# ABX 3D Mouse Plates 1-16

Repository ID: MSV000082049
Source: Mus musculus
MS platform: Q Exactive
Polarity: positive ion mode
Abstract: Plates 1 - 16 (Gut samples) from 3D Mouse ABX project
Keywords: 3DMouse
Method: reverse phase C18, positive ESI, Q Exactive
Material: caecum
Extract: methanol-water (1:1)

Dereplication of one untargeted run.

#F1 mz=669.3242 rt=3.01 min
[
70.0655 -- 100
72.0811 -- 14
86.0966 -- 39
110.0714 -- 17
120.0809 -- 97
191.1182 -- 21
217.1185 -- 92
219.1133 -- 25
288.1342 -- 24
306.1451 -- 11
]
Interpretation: C33H45N6O9+; most likely C33H44N6O9 as [M+H]+. No structure assigned.
Assigned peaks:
  m/z 306.1451 C15H20N3O4+
  m/z 288.1342 C15H18N3O3+
  m/z 219.1133 C12H15N2O2+
  m/z 217.1185 C9H17N2O4+
  m/z 191.1182 C11H15N2O+
  m/z 120.0809 C8H10N+
  m/z 110.0714 C5H8N3+
  m/z 86.0966 C5H12N+
  m/z 72.0811 C4H10N+
  m/z 70.0655 C4H8N+
Candidates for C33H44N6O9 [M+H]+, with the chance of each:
  CC(NC(=O)C(N)Cc1ccccc1)C(=O)NC(CO)C(=O)NC(Cc1ccccc1)C(=O)N1CCCC1C(=O)NC(C(=O)O)C(C)O (in silico): 17%
  none of these: 83%

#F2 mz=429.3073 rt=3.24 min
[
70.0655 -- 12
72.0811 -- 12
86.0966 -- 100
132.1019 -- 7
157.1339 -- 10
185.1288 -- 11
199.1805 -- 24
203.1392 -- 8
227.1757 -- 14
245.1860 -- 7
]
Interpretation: C21H41N4O5+; most likely C21H40N4O5 as [M+H]+. No structure assigned.
Assigned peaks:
  m/z 245.1860 C12H25N2O3+
  m/z 227.1757 C12H23N2O2+
  m/z 203.1392 C9H19N2O3+
  m/z 199.1805 C11H23N2O+
  m/z 185.1288 C9H17N2O2+
  m/z 157.1339 C8H17N2O+
  m/z 132.1019 C6H14NO2+
  m/z 86.0966 C5H12N+
  m/z 72.0811 C4H10N+
  m/z 70.0655 C4H8N+

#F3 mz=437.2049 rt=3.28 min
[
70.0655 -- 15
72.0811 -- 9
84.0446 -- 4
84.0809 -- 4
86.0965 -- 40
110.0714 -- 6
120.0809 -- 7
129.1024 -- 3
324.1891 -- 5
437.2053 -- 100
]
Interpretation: C23H30N2NaO5+; most likely C23H30N2O5 as [M+Na]+. No structure assigned. This ion alone may not settle the call.
Assigned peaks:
  m/z 437.2053 C23H30N2NaO5+ precursor
  m/z 120.0809 C8H10N+
  m/z 86.0965 C5H12N+
  m/z 84.0809 C5H10N+
  m/z 84.0446 C4H6NO+
  m/z 72.0811 C4H10N+
  m/z 70.0655 C4H8N+

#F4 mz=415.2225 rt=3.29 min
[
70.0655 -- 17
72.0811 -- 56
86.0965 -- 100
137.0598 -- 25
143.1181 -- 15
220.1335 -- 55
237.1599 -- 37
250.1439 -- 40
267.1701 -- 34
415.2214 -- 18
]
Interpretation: C23H31N2O5+; most likely C23H30N2O5 as [M+H]+. No structure assigned.
Assigned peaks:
  m/z 415.2214 C23H31N2O5+ precursor
  m/z 267.1701 C14H23N2O3+
  m/z 250.1439 C14H20NO3+
  m/z 237.1599 C13H21N2O2+
  m/z 220.1335 C13H18NO2+
  m/z 143.1181 C7H15N2O+
  m/z 137.0598 C8H9O2+
  m/z 86.0965 C5H12N+
  m/z 72.0811 C4H10N+
  m/z 70.0655 C4H8N+
Candidates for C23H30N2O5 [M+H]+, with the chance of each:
  COc1cc(CCC(=O)NCCCCNC(=O)CCc2ccc(O)cc2)ccc1O (in silico): 21%
  none of these: 79%

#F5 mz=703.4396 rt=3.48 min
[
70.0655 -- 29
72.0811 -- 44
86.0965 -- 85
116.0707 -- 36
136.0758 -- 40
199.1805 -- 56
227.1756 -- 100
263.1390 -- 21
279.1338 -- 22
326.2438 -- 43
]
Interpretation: C36H59N6O8+; most likely C36H58N6O8 as [M+H]+. No structure assigned.
Assigned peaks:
  m/z 326.2438 C17H32N3O3+
  m/z 279.1338 C14H19N2O4+
  m/z 263.1390 C14H19N2O3+
  m/z 227.1756 C12H23N2O2+
  m/z 199.1805 C11H23N2O+
  m/z 136.0758 C8H10NO+
  m/z 116.0707 C5H10NO2+
  m/z 86.0965 C5H12N+
  m/z 72.0811 C4H10N+
  m/z 70.0655 C4H8N+
Candidates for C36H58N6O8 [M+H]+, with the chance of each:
  CC(C)CC(N)C(=O)NC(CC(C)C)C(=O)NC(C(=O)NC(C(=O)NC(Cc1ccc(O)cc1)C(=O)N1CCCC1C(=O)O)C(C)C)C(C)C (in silico): 14%
  none of these: 86%

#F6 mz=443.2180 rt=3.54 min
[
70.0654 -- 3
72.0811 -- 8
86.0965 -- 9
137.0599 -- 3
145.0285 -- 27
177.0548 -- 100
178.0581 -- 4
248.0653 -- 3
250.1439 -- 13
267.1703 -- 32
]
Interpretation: Level 3: related to the [M+H]+ ion of Diferuloyl putrescine, COc1cc(C=CC(=O)NCCCCNC(=O)C=Cc2ccc(O)c(OC)c2)ccc1O, with +H2 (+2.0157 Da). Ion C24H31N2O6+, neutral C24H30N2O6. Probably two more hydrogens (a reduced form); the site is not known. The formula is firmer than the structure.
Assigned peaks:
  m/z 267.1703 C14H23N2O3+
  m/z 250.1439 C14H20NO3+
  m/z 177.0548 C10H9O3+
  m/z 145.0285 C9H5O2+

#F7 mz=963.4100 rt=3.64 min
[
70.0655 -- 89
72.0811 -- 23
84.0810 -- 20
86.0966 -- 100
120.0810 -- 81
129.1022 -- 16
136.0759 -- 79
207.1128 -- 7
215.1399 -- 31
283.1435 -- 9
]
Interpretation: C46H59N8O15+; most likely C46H58N8O15 as [M+H]+. No structure assigned.
Assigned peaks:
  m/z 215.1399 C10H19N2O3+
  m/z 207.1128 C11H15N2O2+
  m/z 136.0759 C8H10NO+
  m/z 120.0810 C8H10N+
  m/z 86.0966 C5H12N+
  m/z 84.0810 C5H10N+
  m/z 72.0811 C4H10N+
  m/z 70.0655 C4H8N+

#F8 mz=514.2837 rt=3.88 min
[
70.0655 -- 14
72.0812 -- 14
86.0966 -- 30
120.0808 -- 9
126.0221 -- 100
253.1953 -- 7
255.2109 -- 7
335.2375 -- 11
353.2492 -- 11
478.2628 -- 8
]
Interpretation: Tentative composition C26H44NO7S+.
Assigned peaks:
  m/z 478.2628 C26H40NO5S+ (loss of 2 H2O)
  m/z 353.2492 C24H33O2+
  m/z 335.2375 C24H31O+
  m/z 255.2109 C19H27+
  m/z 253.1953 C19H25+
  m/z 126.0221 C2H8NO3S+
  m/z 120.0808 C8H10N+
  m/z 86.0966 C5H12N+
  m/z 72.0812 C4H10N+
  m/z 70.0655 C4H8N+

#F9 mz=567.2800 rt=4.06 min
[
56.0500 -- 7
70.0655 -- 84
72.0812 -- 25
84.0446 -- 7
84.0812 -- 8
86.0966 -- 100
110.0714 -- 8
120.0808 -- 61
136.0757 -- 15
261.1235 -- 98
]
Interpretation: C30H39N4O7+; most likely C30H38N4O7 as [M+H]+. No structure assigned. Class: Carboxylic acids and derivatives.
Assigned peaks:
  m/z 261.1235 C14H17N2O3+
  m/z 136.0757 C8H10NO+
  m/z 120.0808 C8H10N+
  m/z 110.0714 C5H8N3+
  m/z 86.0966 C5H12N+
  m/z 84.0812 C5H10N+
  m/z 84.0446 C4H6NO+
  m/z 72.0812 C4H10N+
  m/z 70.0655 C4H8N+
  m/z 56.0500 C3H6N+

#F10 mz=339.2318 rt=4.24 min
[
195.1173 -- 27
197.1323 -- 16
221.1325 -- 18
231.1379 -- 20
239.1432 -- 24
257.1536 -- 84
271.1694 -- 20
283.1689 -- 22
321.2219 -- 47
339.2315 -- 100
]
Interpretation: Tentative composition C23H31O2+.
Assigned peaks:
  m/z 339.2315 C23H31O2+ precursor
  m/z 321.2219 C23H29O+ (loss of H2O)
  m/z 283.1689 C19H23O2+ (loss of C4H8)
  m/z 271.1694 C18H23O2+ (loss of C5H8)
  m/z 257.1536 C17H21O2+ (loss of C6H10)
  m/z 239.1432 C17H19O+
  m/z 231.1379 C15H19O2+
  m/z 221.1325 C17H17+
  m/z 197.1323 C15H17+
  m/z 195.1173 C15H15+

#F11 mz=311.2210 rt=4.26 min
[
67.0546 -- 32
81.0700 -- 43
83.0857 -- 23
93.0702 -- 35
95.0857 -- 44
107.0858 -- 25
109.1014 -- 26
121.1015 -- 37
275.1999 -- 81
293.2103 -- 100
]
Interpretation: Composition C18H31O4+; not identified further.
Assigned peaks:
  m/z 293.2103 C18H29O3+ (loss of H2O)
  m/z 275.1999 C18H27O2+ (loss of 2 H2O)
  m/z 121.1015 C9H13+
  m/z 109.1014 C8H13+
  m/z 107.0858 C8H11+
  m/z 95.0857 C7H11+
  m/z 93.0702 C7H9+
  m/z 83.0857 C6H11+
  m/z 81.0700 C6H9+
  m/z 67.0546 C5H7+

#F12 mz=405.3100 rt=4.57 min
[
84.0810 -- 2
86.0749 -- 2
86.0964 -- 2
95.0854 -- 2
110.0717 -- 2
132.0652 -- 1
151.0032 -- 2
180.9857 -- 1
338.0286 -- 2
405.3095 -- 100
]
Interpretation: C22H42N2NaO3+; most likely C22H42N2O3 as [M+Na]+. No structure assigned. This ion alone may not settle the call.
Assigned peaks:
  m/z 405.3095 C22H42N2NaO3+ precursor
  m/z 132.0652 C5H10NO3+
  m/z 95.0854 C7H11+
  m/z 86.0964 C5H12N+
  m/z 84.0810 C5H10N+
